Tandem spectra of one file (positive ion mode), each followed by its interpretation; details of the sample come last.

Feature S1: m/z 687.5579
687.5575 | 100 = C41H76NaO6+ precursor
577.5223 | 7
409.3329 | 7 = C23H46NaO4+
431.3149 | 6
599.5045 | 6 = C37H68NaO4+ (loss of C4H8O2)
383.3174 | 4
405.2997 | 4 = C23H42NaO4+
171.8809 | 1
95.0864 | 1 = C7H11+
81.0709 | 1 = C6H9+
-> Ion C41H76NaO6+, likely [M+Na]+ of C41H76O6; structure open. Estimated probability 0.93. Observed at 14.0 min. Collision energy 25.

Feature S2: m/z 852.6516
711.6321 | 100 = C47H83O4+
669.6384 | 87 = C42H86O3P+
793.6306 | 76
425.4005 | 48
579.5370 | 38
551.5060 | 23 = C35H67O4+
668.6363 | 20
86.0975 | 14 = C5H12N+
792.6227 | 14
146.9826 | 12
-> Ion C49H91NO8P+, likely [M+H]+ of C49H90NO8P; structure open. Estimated probability 0.96. Observed at 13.9 min. Collision energy 25.

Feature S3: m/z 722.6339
449.3648 | 100 = C28H49O4+
575.5059 | 82 = C37H67O4+
425.3645 | 76 = C26H49O4+
423.3486 | 35
113.0970 | 18 = C7H13O+
603.5365 | 13
95.0864 | 13 = C7H11+
85.1022 | 12 = C6H13+
81.0710 | 11 = C6H9+
263.2382 | 9 = C18H31O+
-> [M+NH4]+ of TG 41:2, C44H80O6 (rule-based lipid annotation). Observed at 14.5 min. Collision energy 25.

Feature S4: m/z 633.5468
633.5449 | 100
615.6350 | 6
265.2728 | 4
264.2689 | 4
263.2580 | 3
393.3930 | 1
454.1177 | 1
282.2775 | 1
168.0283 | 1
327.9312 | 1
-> Unknown. Observed at 14.1 min. Collision energy 25.

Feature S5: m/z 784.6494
439.3801 | 100 = C27H51O4+
184.0743 | 48
511.3804 | 27 = C33H51O4+
623.5069 | 24 = C41H67O4+
127.1125 | 20 = C8H15O+
95.0865 | 11 = C7H11+
109.1021 | 10 = C8H13+
81.0709 | 9 = C6H9+
311.2379 | 8
93.0709 | 7 = C7H9+
-> Level 3: TG 46:6 | C49H82O6 | [M+NH4]+. Observed at 14.3 min. Collision energy 25.

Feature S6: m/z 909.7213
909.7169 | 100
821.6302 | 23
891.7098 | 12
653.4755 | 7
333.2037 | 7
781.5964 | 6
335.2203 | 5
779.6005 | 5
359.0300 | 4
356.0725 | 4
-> No annotation. Observed at 14.3 min. Collision energy 25.

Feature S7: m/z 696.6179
423.3488 | 100 = C26H47O4+
397.3332 | 63 = C24H45O4+
577.5217 | 63 = C37H69O4+
85.0659 | 10 = C5H9O+
95.0863 | 7 = C7H11+
265.2524 | 7
109.1020 | 6 = C8H13+
83.0866 | 5 = C6H11+
239.2381 | 5 = C16H31O+
97.1021 | 5 = C7H13+
-> Ion C42H82NO6+, likely [M+NH4]+ of C42H78O6; structure open. Estimated probability 0.97. Observed at 14.4 min. Collision energy 25.

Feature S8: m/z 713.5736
713.5722 | 100 = C43H78NaO6+ precursor
457.3312 | 7 = C27H46NaO4+
597.4880 | 6 = C37H66NaO4+
435.3491 | 4
575.5059 | 4 = C35H68NaO4+
433.3317 | 4 = C25H46NaO4+
411.3486 | 3 = C23H48NaO4+
88.1130 | 3
431.3137 | 2
409.3329 | 1 = C23H46NaO4+
-> Ion C43H78NaO6+, likely [M+Na]+ of C43H78O6; structure open. Estimated probability 0.95. Observed at 14.1 min. Collision energy 25.

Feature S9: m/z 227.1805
227.1802 | 100 = C17H23+ precursor
157.1019 | 32 = C12H13+ (loss of C5H10)
171.1175 | 27 = C13H15+ (loss of C4H8)
185.1333 | 8 = C14H17+ (loss of C3H6)
145.1019 | 7 = C11H13+ (loss of C6H10)
143.0862 | 3 = C11H11+ (loss of C6H12)
159.1174 | 3 = C12H15+ (loss of C5H8)
119.0862 | 2 = C9H11+
90.9776 | 2
212.1549 | 2
-> Composition C17H23+; not identified further. Estimated probability 1.00. Observed at 14.1 min. Collision energy 25.
Candidates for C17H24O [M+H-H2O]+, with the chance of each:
1,1,4a,6-tetramethyl-3,4,9,9a-tetrahydro-2H-fluoren-9-ol, Cc1ccc2c(c1)C1(C)CCCC(C)(C)C1C2O (0.26)
1,4a,7-trimethyl-2,3,4,9,10,10a-hexahydrophenanthren-1-ol, Cc1ccc2c(c1)CCC1C(C)(O)CCCC21C (0.08)
1,4a,6-trimethyl-2,3,4,9,10,10a-hexahydrophenanthren-1-ol, Cc1ccc2c(c1)C1(C)CCCC(C)(O)C1CC2 (0.04)
1,1,4a,9-tetramethyl-2,3,4,9a-tetrahydrofluoren-9-ol, CC1(C)CCCC2(C)c3ccccc3C(C)(O)C12 (0.03)
other (0.59)

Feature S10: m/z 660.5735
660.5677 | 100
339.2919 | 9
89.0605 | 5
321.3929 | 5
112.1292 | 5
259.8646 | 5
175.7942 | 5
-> No annotation. Observed at 14.0 min. Collision energy 25.

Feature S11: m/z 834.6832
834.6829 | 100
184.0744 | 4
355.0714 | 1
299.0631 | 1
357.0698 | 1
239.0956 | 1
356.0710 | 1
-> No annotation. Observed at 13.9 min. Collision energy 25.

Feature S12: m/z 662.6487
264.2697 | 100 = C18H34N+
262.2541 | 23 = C18H32N+
644.6373 | 19 = C43H82NO2+ (loss of H2O)
282.2805 | 15 = C18H36NO+
278.2856 | 13 = C19H36N+
252.2693 | 10
341.3062 | 7
626.6262 | 6 = C43H80NO+ (loss of 2 H2O)
250.2544 | 4
280.2639 | 3
-> ceramide; Cer 18:1;O2/25:1; C43H83NO3; [M+H]+. Observed at 14.3 min. Collision energy 25.

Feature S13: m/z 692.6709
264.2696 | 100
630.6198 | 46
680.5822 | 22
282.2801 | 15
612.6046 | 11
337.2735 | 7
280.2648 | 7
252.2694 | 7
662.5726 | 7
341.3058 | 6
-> Not annotated. Observed at 13.9 min. Collision energy 25.

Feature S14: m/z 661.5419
661.5474 | 100 = C39H74NaO6+ precursor
383.3168 | 13 = C21H44NaO4+
405.2990 | 13
551.5056 | 10 = C33H68NaO4+
573.4888 | 8 = C35H66NaO4+ (loss of C4H8O2)
489.3612 | 2 = C28H50NaO5+
239.2377 | 1
95.0868 | 1 = C7H11+
83.0866 | 1 = C6H11+
81.0708 | 1 = C6H9+
-> Ion C39H74NaO6+, likely [M+Na]+ of C39H74O6; structure open. Estimated probability 0.97. Observed at 14.0 min. Collision energy 25.

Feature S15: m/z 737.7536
102.1286 | 100 = C6H16N+
264.2697 | 10 = C18H34N+
618.6217 | 4
453.3243 | 3
452.3187 | 3
-> Best formula C47H96N2O3 as [M+H]+; not identified further. Observed at 14.4 min. Collision energy 25.

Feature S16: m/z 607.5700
607.5687 | 100 = C39H75O4+ precursor
95.0865 | 16 = C7H11+
85.1021 | 11 = C6H13+
97.1021 | 10 = C7H13+
109.1021 | 10 = C8H13+
81.0709 | 10 = C6H9+
495.2685 | 9
83.0865 | 8 = C6H11+
123.1176 | 6 = C9H15+
267.2691 | 6
-> Ion formula probably C39H75O4+. Observed at 14.5 min. Collision energy 25.

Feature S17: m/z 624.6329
606.6210 | 100 = C40H80NO2+ (loss of H2O)
284.2960 | 27
340.3589 | 15 = C22H46NO+
266.2854 | 14 = C18H36N+
624.6325 | 9 = C40H82NO3+ precursor
302.3066 | 7
588.6111 | 5 = C40H78NO+ (loss of 2 H2O)
95.0865 | 2 = C7H11+
-> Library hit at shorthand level: Cer 40:0;O2 | C40H81NO3 | [M+H]+. Observed at 14.2 min. Collision energy 25.

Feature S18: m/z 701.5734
701.5754 | 100 = C42H78NaO6+ precursor
445.3311 | 8 = C26H46NaO4+
423.3468 | 6 = C24H48NaO4+
577.5228 | 6
599.5048 | 6 = C37H68NaO4+
397.3349 | 4 = C24H45O4+
419.3139 | 4
77.9504 | 3
660.6246 | 1
546.8200 | 1
-> Ion formula probably C42H78NaO6+. Observed at 14.5 min. Collision energy 25.

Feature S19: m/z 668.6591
650.6480 | 100 = C42H84NO3+ (loss of H2O)
282.2803 | 33
300.2910 | 29
264.2697 | 19
668.6602 | 16 = C42H86NO4+ precursor
632.6371 | 14 = C42H82NO2+ (loss of 2 H2O)
318.3015 | 13
368.3903 | 9
265.2532 | 6
252.2688 | 3
-> Ion C42H86NO4+, likely [M+H]+ of C42H85NO4; structure open. Estimated probability 0.96. Observed at 14.3 min. Collision energy 25.

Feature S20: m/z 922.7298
184.0742 | 100 = C5H15NO4P+
922.7359 | 14 = C54H101NO8P+ precursor
86.0975 | 5 = C5H12N+
125.0007 | 2
-> Lipid PC 46:4 (C54H100NO8P, [M+H]+); chains and positions are not fixed. Estimated probability 1.00. Observed at 14.5 min. Collision energy 25.

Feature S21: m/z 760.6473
184.0743 | 100
463.3804 | 46 = C29H51O4+
599.5063 | 22 = C39H67O4+
81.0709 | 6 = C6H9+
299.0633 | 6
127.1124 | 5 = C8H15O+
95.0866 | 5 = C7H11+
573.4922 | 4 = C37H65O4+
86.0974 | 4
109.1021 | 4 = C8H13+
-> Lipid: TG 44:4 (C47H82O6, [M+NH4]+). Observed at 14.1 min. Collision energy 25.

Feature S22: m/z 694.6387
339.2909 | 100 = C21H39O3+
395.3539 | 91 = C25H47O3+
659.6009 | 75 = C43H79O4+ (loss of H2O + NH3)
321.3162 | 8
81.0709 | 7 = C6H9+
83.0866 | 6 = C6H11+
97.1019 | 6 = C7H13+
95.0865 | 6 = C7H11+
265.2541 | 5 = C18H33O+
109.1017 | 5 = C8H13+
-> Level 3: DG 18:1_22:1 | C43H80O5 | [M+NH4]+. Observed at 14.5 min. Collision energy 25.

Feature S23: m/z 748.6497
451.3803 | 100 = C28H51O4+
449.3649 | 97 = C28H49O4+
601.5215 | 87
113.0970 | 20 = C7H13O+
95.0865 | 14 = C7H11+
81.0710 | 14 = C6H9+
477.3943 | 13
109.1019 | 12 = C8H13+
85.1020 | 12 = C6H13+
265.2541 | 11 = C18H33O+
-> [M+NH4]+ of TG 43:3, C46H82O6 (rule-based lipid annotation). Sum composition; the individual chains are not resolved. Observed at 14.5 min. Collision energy 25.

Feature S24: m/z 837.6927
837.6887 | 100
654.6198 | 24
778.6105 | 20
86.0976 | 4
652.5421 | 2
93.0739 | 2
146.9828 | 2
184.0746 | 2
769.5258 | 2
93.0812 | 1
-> Not annotated. Observed at 14.0 min. Collision energy 25.

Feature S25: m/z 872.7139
184.0743 | 100 = C5H15NO4P+
872.7182 | 10 = C50H99NO8P+ precursor
86.0974 | 4 = C5H12N+
125.0006 | 2
-> Ion C50H99NO8P+, likely [M+H]+ of C50H98NO8P; structure open. Estimated probability 1.00. Observed at 14.4 min. Collision energy 25.

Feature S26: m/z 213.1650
213.1645 | 100 = C16H21+ precursor
157.1019 | 27 = C12H13+ (loss of C4H8)
171.1175 | 13 = C13H15+ (loss of C3H6)
143.0862 | 8 = C11H11+ (loss of C5H10)
93.0708 | 4 = C7H9+
119.0862 | 4 = C9H11+ (loss of C7H10)
198.1411 | 3 = C15H18+•
185.1333 | 3 = C14H17+ (loss of C2H4)
133.1019 | 3 = C10H13+ (loss of C6H8)
145.1018 | 2 = C11H13+ (loss of C5H8)
-> Composition C16H21+; not identified further. Estimated probability 1.00. Observed at 14.1 min. Collision energy 25.

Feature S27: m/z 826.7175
264.2697 | 100
646.6530 | 22 = C43H84NO2+
808.7064 | 17 = C49H94NO7+ (loss of H2O)
282.2800 | 11
628.6427 | 11 = C43H82NO+
252.2699 | 9 = C17H34N+
278.2867 | 7 = C19H36N+
630.6561 | 4
758.5338 | 3
616.6448 | 2
-> Head-group and chain ions give hexosylceramide: HexCer 18:1;O2/25:0, C49H95NO8, [M+H]+. Observed at 14.4 min. Collision energy 25.

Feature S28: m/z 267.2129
267.2127 | 100 = C20H27+ precursor
211.1491 | 17 = C16H19+ (loss of C4H8)
249.1863 | 14
197.1333 | 13 = C15H17+ (loss of C5H10)
123.1175 | 11 = C9H15+
95.0863 | 8 = C7H11+
145.1020 | 8 = C11H13+
171.1177 | 8 = C13H15+ (loss of C7H12)
81.0708 | 7 = C6H9+
109.1019 | 7 = C8H13+
-> Composition C20H27+; not identified further. Estimated probability 1.00. Observed at 14.1 min. Collision energy 25.

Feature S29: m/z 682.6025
409.3331 | 100 = C25H45O4+
383.3172 | 66
577.5220 | 58 = C37H69O4+
265.2538 | 8 = C18H33O+
95.0866 | 7 = C7H11+
109.1022 | 5 = C8H13+
81.0709 | 5 = C6H9+
239.2382 | 5 = C16H31O+
83.0866 | 5 = C6H11+
97.1022 | 4
-> Ion C41H80NO6+, likely [M+NH4]+ of C41H76O6; structure open. Estimated probability 1.00. Observed at 14.0 min. Collision energy 25.

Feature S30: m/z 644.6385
264.2697 | 100 = C18H34N+
262.2540 | 27
282.2807 | 15 = C18H36NO+
278.2856 | 13 = C19H36N+
252.2698 | 10 = C17H34N+
626.6301 | 6 = C43H80NO+ (loss of H2O)
250.2539 | 5
280.2652 | 4
614.6307 | 2
-> Composition C43H82NO2+; not identified further. Estimated probability 0.99. Observed at 14.3 min. Collision energy 25.

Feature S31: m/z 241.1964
241.1958 | 100 = C18H25+ precursor
171.1176 | 43 = C13H15+ (loss of C5H10)
185.1333 | 31 = C14H17+ (loss of C4H8)
159.1176 | 12 = C12H15+ (loss of C6H10)
199.1489 | 11 = C15H19+ (loss of C3H6)
157.1020 | 6 = C12H13+ (loss of C6H12)
173.1334 | 4 = C13H17+ (loss of C5H8)
133.1018 | 4 = C10H13+
119.0862 | 3 = C9H11+
83.0865 | 3 = C6H11+
-> Composition C18H25+; not identified further. Estimated probability 0.99. Observed at 14.1 min. Collision energy 25.

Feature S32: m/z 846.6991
184.0743 | 100 = C5H15NO4P+
846.7003 | 7 = C48H97NO8P+ precursor
239.0960 | 4
86.0974 | 4 = C5H12N+
225.0444 | 2
125.0007 | 2
-> PC 40:0, C48H96NO8P, [M+H]+; phosphatidylcholine by its class-specific fragments. Observed at 14.4 min. Collision energy 25.

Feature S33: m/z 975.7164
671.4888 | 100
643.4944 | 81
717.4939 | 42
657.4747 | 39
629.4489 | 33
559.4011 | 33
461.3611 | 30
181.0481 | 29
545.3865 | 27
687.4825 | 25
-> Not annotated. Observed at 14.5 min. Collision energy 25.

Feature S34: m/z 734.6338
437.3645 | 100 = C27H49O4+
435.3487 | 89
601.5215 | 67
463.3798 | 43
184.0743 | 33
573.4895 | 29
99.0814 | 18 = C6H11O+
81.0709 | 15 = C6H9+
95.0865 | 14 = C7H11+
263.2384 | 12 = C18H31O+
-> [M+NH4]+ of TG 42:3, C45H80O6 (rule-based lipid annotation). Observed at 14.1 min. Collision energy 25.

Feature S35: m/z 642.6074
341.3065 | 100
607.5696 | 82 = C39H75O4+ (loss of H2O + NH3)
95.0865 | 7 = C7H11+
313.2740 | 5
267.2690 | 5
85.1020 | 4 = C6H13+
369.3380 | 4
97.1017 | 3
341.3546 | 3
83.0865 | 3
-> Level 3: DG 18:0_18:0 | C39H76O5 | [M+NH4]+. Observed at 14.5 min. Collision energy 25.

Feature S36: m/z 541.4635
267.2119 | 100 = C20H27+
285.2224 | 65
95.0500 | 56 = C6H7O+
215.1808 | 26 = C16H23+
197.1333 | 24 = C15H17+
211.1485 | 20
145.1019 | 17 = C11H13+
175.1490 | 16 = C13H19+
159.1171 | 13
123.1173 | 13 = C9H15+
-> Composition C36H61O3+; not identified further. Estimated probability 0.91. Observed at 14.1 min. Collision energy 25.

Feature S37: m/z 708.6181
409.3331 | 100 = C25H45O4+
435.3489 | 98 = C27H47O4+
575.5059 | 75
411.3486 | 73
603.5372 | 32
99.0814 | 16 = C6H11O+
95.0866 | 13 = C7H11+
81.0709 | 12 = C6H9+
263.2377 | 10
109.1021 | 9 = C8H13+
-> Lipid: TG 40:2 (C43H78O6, [M+NH4]+). Observed at 14.1 min. Collision energy 25.

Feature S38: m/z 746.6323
425.3641 | 100
203.1804 | 35 = C15H23+
575.5052 | 31
473.3647 | 26 = C30H49O4+
187.1336 | 21 = C10H19O3+
113.0970 | 20 = C7H13O+
599.5073 | 19 = C39H67O4+
313.2750 | 16
269.2267 | 16
95.0866 | 16 = C7H11+
-> Level 3: TG 43:4 | C46H80O6 | [M+NH4]+. Observed at 14.2 min. Collision energy 25.

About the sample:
MS platform: Thermo Q Exactive Plus Orbitrap
Run type: pooled QC
Method: positive mode, reversed phase C18
Run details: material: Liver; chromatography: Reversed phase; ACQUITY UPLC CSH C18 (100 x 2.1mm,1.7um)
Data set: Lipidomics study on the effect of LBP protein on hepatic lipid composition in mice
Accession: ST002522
